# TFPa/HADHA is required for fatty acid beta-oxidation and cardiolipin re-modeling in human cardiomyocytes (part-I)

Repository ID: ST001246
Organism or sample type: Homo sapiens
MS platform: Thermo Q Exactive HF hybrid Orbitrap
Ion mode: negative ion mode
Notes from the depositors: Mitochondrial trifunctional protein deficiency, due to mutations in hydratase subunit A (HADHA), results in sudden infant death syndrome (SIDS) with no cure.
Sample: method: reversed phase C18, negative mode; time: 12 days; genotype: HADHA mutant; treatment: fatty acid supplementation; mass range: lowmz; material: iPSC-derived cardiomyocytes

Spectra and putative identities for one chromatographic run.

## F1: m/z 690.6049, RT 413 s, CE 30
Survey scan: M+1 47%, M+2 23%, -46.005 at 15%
235.206  0.092 <C16H27O->, 304.242  0.047, 347.334  0.095, 388.357  0.179, 390.375  0.352 <C26H48NO->, 612.571  0.051 <C41H74NO2- (C2H6O3 lost)>, 614.591  0.096, 644.600  1.000 <C42H78NO3- (CH2O2 lost)>
What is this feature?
Ion formula C43H80NO5-; adduct and structure open.

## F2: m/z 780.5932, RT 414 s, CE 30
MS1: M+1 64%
78.958  0.041, 333.280  1.000 <C22H37O2->, 464.315  0.078 <C23H47NO6P->, 780.592  0.291 <C45H83NO7P- (precursor)>
Annotation?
Likely formula C45H84NO7P ([M-H]-, ion C45H83NO7P-).

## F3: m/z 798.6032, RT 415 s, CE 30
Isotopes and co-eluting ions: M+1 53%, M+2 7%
140.011  0.055 <C2H7NO4P->, 253.217  0.272 <C16H29O2->, 281.248  0.253 <C18H33O2->, 283.264  0.315 <C18H35O2->, 335.296  1.000 <C22H39O2->, 337.311  0.097 <C22H41O2->, 365.344  0.076, 798.603  0.266 <C45H85NO8P- (precursor)>
Annotation?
PE 18:0_22:2, C45H86NO8P, [M-H]-; phosphatidylethanolamine by its class-specific fragments.

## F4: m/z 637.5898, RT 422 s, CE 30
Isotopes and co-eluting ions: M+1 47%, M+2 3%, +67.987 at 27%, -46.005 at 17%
109.844  0.074, 154.945  0.077, 197.070  0.077, 304.244  0.124, 325.323  0.719, 356.414  0.083, 505.320  0.126, 591.583  1.000 <C38H75N2O2- (CH2O2 lost)>
Annotation?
Ion formula C39H77N2O4-; adduct and structure open.

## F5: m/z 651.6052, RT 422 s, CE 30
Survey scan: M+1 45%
282.280  0.079 <C18H36NO->, 325.323  0.386 <C20H41N2O->, 591.584  1.000 <C38H75N2O2- (C2H4O2 lost)>
Which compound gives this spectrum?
Likely formula C38H76N2O2 ([M+CH3COO]-, ion C40H79N2O4-). Class: Fatty Acyls.
Chance of each structure for C38H76N2O2 [M+CH3COO]-: CCCCCCCCCCCCCCCCCC(=O)NCCNC(=O)CCCCCCCCCCCCCCCCC 0.46; CCCCCCCCCCCCCCCC(C)C(=O)NCCNC(=O)C(C)CCCCCCCCCCCCCCC 0.04; something else 0.50

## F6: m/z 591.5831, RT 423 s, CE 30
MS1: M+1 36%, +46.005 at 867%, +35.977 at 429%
282.280  0.138 <C18H36NO->, 325.322  0.954 <C20H41N2O->, 591.584  1.000 <C38H75N2O2- (precursor)>
Which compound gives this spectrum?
Likely formula C38H76N2O2 ([M-H]-, ion C38H75N2O2-).
Chance of each structure for C38H76N2O2 [M-H]-: CCCCCCCCCCCCCCCCCC(=O)NCCNC(=O)CCCCCCCCCCCCCCCCC 0.46; something else 0.54

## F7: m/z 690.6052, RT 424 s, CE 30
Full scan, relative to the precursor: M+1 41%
85.107  0.073, 98.023  0.081, 234.275  0.077, 364.357  0.090, 390.373  0.470 <C26H48NO->, 427.770  0.065, 554.412  0.072, 614.593  0.071, 644.600  1.000 <C42H78NO3- (CH2O2 lost)>
Identity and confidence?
Ion formula C43H80NO5-; adduct and structure open.

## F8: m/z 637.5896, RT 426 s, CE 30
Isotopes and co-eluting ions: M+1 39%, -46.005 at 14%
304.242  0.099, 325.323  0.462 <C20H41N2O->, 364.228  0.054, 413.448  0.063 <C26H57N2O->, 505.323  0.065, 591.584  1.000 <C38H75N2O2- (CH2O2 lost)>, 609.006  0.051, 609.815  0.053
Best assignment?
Ion formula C39H77N2O4-; adduct and structure open.

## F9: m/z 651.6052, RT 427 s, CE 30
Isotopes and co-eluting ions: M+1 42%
282.281  0.045, 325.322  0.354 <C20H41N2O->, 591.584  1.000 <C38H75N2O2- (C2H4O2 lost)>
Annotation?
Likely formula C38H76N2O2 ([M+CH3COO]-, ion C40H79N2O4-).
Chance of each structure for C38H76N2O2 [M+CH3COO]-: CCCCCCCCCCCCCCCCCC(=O)NCCNC(=O)CCCCCCCCCCCCCCCCC 0.46; CCCCCCCCCCCCCCCC(C)C(=O)NCCNC(=O)C(C)CCCCCCCCCCCCCCC 0.04; something else 0.50

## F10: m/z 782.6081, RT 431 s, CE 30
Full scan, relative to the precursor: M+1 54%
335.296  1.000 <C22H39O2->, 337.311  0.534 <C22H41O2->, 363.328  0.300, 464.315  0.064 <C23H47NO6P->, 782.609  0.473 <C45H85NO7P- (precursor)>
What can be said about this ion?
Likely formula C45H86NO7P ([M-H]-, ion C45H85NO7P-).

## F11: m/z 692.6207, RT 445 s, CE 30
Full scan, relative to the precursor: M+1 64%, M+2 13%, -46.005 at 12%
237.221  0.137 <C16H29O->, 263.238  0.111 <C18H31O->, 347.334  0.116, 364.357  0.123, 365.343  0.067 <C24H45O2->, 390.374  0.499 <C26H48NO->, 406.370  0.062 <C26H48NO2->, 598.591  0.077, 614.588  0.051 <C41H76NO2- (C2H6O3 lost)>, 616.607  0.096, 646.616  1.000 <C42H80NO3- (CH2O2 lost)>
What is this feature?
Ion formula C43H82NO5-; adduct and structure open. Class: Sphingolipids.

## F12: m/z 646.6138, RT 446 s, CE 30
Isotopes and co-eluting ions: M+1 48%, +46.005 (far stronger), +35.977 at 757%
237.222  0.264 <C16H29O->, 263.238  0.136 <C18H31O->, 266.249  0.060 <C17H32NO->, 347.332  0.204 <C24H43O->, 364.359  0.166 <C24H46NO->, 365.342  0.130 <C24H45O2->, 390.374  1.000 <C26H48NO->, 406.369  0.109 <C26H48NO2->, 598.594  0.109 <C41H76NO- (CH4O2 lost)>, 614.587  0.090 <C41H76NO2- (CH4O lost)>, 616.605  0.139 <C41H78NO2- (CH2O lost)>, 646.616  0.876 <C42H80NO3- (precursor)>
Which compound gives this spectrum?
Ion formula C42H80NO3-; adduct and structure open. Class: Sphingolipids.

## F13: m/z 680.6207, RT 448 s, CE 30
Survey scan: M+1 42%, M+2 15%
237.222  0.132 <C16H29O->, 263.239  0.103 <C18H31O->, 321.316  0.126 <C22H41O->, 338.342  0.103 <C22H44NO->, 339.327  0.077 <C22H43O2->, 364.359  0.463 <C24H46NO->, 380.354  0.073 <C24H46NO2->, 572.580  0.056, 588.571  0.063 <C39H74NO2- (C3H8O3 lost)>, 590.593  0.086, 620.600  1.000 <C40H78NO3- (C2H4O2 lost)>
Annotation?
Likely formula C40H79NO3 ([M+CH3COO]-, ion C42H82NO5-).

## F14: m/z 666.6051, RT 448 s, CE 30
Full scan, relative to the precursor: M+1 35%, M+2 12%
237.222  0.118 <C16H29O->, 263.237  0.093 <C18H31O->, 321.316  0.096 <C22H41O->, 338.344  0.043, 364.359  0.374 <C24H46NO->, 620.599  1.000 <C40H78NO3- (CH2O2 lost)>
Best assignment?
Ion formula C41H80NO5-; adduct and structure open.

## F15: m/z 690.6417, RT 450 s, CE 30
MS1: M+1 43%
304.248  0.122, 351.855  0.056, 364.358  0.105 <C24H46NO->, 628.602  0.137 <C42H78NO2- (C2H6O2 lost)>, 630.620  1.000 <C42H80NO2- (C2H4O2 lost)>, 676.328  0.058
Annotation?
Tentative composition C44H84NO4-.

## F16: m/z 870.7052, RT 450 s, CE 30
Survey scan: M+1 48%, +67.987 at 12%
71.013  0.339, 89.023  0.302, 101.023  0.315, 113.023  0.168, 119.034  0.180, 237.222  0.073 <C16H29O->, 392.390  0.193 <C26H50NO->, 648.630  0.757 <C42H82NO3->, 810.684  1.000 <C48H92NO8- (C2H4O2 lost)>
Which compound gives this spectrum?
[M+CH3COO]- of HexCer 42:1;O2, C48H93NO8.

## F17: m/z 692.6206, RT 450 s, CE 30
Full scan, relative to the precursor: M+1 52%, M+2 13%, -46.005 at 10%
237.223  0.117 <C16H29O->, 263.238  0.075 <C18H31O->, 347.332  0.094 <C24H43O->, 364.360  0.086, 365.340  0.064, 390.375  0.416 <C26H48NO->, 406.372  0.068, 616.605  0.079 <C41H78NO2- (C2H4O3 lost)>, 646.615  1.000 <C42H80NO3- (CH2O2 lost)>
Best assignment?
Ion formula C43H82NO5-; adduct and structure open. Class: Sphingolipids.

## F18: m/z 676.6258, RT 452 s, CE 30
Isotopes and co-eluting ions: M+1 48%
277.915  0.286, 300.362  0.271, 442.762  0.249, 630.619  1.000 <C42H80NO2- (CH2O2 lost)>
Best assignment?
Ion formula C43H82NO4-; adduct and structure open. Class: Fatty Acyls.

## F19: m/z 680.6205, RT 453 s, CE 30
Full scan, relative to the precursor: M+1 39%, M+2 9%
237.221  0.115, 263.239  0.080 <C18H31O->, 321.320  0.109, 338.342  0.096 <C22H44NO->, 339.328  0.055, 364.358  0.403 <C24H46NO->, 380.354  0.049 <C24H46NO2->, 572.577  0.047 <C39H74NO->, 590.588  0.080 <C39H76NO2- (C3H6O3 lost)>, 620.599  1.000 <C40H78NO3- (C2H4O2 lost)>
Best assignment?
Likely formula C40H79NO3 ([M+CH3COO]-, ion C42H82NO5-). Class: Sphingolipids.

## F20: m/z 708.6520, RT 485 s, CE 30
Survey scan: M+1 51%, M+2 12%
237.222  0.182 <C16H29O->, 263.238  0.103 <C18H31O->, 349.347  0.158 <C24H45O->, 366.375  0.116, 367.360  0.087, 392.390  0.653 <C26H50NO->, 408.384  0.095 <C26H50NO2->, 600.613  0.075, 616.601  0.071, 618.620  0.131 <C41H80NO2- (C3H6O3 lost)>, 648.631  1.000 <C42H82NO3- (C2H4O2 lost)>
Best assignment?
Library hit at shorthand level: Cer 42:1;O2 | C42H83NO3 | [M+CH3COO]-. Sum composition; the individual chains are not resolved.

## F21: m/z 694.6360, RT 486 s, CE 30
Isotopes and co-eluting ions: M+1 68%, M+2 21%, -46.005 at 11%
237.222  0.094 <C16H29O->, 263.238  0.077 <C18H31O->, 349.350  0.113, 366.375  0.065 <C24H48NO->, 392.390  0.354 <C26H50NO->, 618.619  0.060 <C41H80NO2- (C2H4O3 lost)>, 648.631  1.000 <C42H82NO3- (CH2O2 lost)>
Which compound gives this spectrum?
Ion formula C43H84NO5-; adduct and structure open.

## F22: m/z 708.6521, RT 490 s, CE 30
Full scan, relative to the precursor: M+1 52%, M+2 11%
237.222  0.111 <C16H29O->, 263.239  0.075 <C18H31O->, 349.348  0.113 <C24H45O->, 366.374  0.080 <C24H48NO->, 367.359  0.062 <C24H47O2->, 392.390  0.406 <C26H50NO->, 408.385  0.067 <C26H50NO2->, 616.604  0.046 <C41H78NO2- (C3H8O3 lost)>, 618.620  0.073 <C41H80NO2- (C3H6O3 lost)>, 648.631  1.000 <C42H82NO3- (C2H4O2 lost)>
What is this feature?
Cer 42:1;O2, C42H83NO3, [M+CH3COO]- (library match).
